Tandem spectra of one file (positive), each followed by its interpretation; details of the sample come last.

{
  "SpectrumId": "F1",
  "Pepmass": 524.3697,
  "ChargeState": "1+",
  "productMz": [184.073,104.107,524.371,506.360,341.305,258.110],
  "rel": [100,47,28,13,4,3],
  "ion": ["C5H15NO4P+","C5H14NO+","C26H55NO7P+ precursor","C26H53NO6P+ loss of H2O","",""]
}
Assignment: Level 3: LPC 18:0 | C26H54NO7P | [M+H]+. RT 9.1 min.

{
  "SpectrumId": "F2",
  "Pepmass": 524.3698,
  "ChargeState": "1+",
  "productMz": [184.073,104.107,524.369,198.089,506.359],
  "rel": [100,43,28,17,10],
  "ion": ["C5H15NO4P+","C5H14NO+","C26H55NO7P+ precursor","C6H17NO4P+","C26H53NO6P+ loss of H2O"]
}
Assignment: Lipid: LPC 18:0 (C26H54NO7P, [M+H]+). RT 9.4 min.

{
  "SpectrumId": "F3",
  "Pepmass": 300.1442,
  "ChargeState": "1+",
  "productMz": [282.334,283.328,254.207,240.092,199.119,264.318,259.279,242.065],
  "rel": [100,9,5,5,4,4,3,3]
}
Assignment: Unknown. RT 9.8 min.

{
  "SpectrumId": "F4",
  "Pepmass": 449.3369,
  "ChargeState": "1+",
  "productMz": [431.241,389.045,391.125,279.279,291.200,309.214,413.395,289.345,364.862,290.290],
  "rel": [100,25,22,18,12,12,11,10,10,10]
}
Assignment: No annotation. RT 10.6 min.

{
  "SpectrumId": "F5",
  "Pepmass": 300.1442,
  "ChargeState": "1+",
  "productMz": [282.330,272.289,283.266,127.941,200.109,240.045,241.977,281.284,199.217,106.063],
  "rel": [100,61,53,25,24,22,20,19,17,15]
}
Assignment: No annotation. RT 11.5 min.

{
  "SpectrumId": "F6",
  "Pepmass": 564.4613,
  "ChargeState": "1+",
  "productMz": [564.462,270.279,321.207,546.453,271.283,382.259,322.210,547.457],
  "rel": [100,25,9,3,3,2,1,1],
  "ion": ["C34H62NO5+ precursor","C17H36NO+","C19H29O4+","C34H60NO4+ loss of H2O","","C21H36NO5+","",""]
}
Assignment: Ion C34H62NO5+; neutral C34H61NO5, RDBE 5; structure open. RT 11.9 min.

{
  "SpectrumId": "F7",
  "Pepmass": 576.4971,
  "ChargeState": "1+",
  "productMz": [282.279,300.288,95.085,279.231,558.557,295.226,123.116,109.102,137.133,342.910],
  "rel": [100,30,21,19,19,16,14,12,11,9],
  "ion": ["C18H36NO+","C18H38NO2+","C7H11+","C18H31O2+","","C18H31O3+","","C8H13+","C10H17+",""]
}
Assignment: Ion formula C36H66NO4+; adduct and structure open. RT 12.1 min.

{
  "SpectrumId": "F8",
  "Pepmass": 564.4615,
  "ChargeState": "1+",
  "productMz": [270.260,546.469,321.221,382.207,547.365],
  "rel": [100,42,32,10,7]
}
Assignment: No confident match or formula. RT 12.3 min.

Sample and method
Organism: Homo sapiens
Method: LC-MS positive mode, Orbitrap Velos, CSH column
Material: plasma
Extract: modified Folch chloroform/methanol
Data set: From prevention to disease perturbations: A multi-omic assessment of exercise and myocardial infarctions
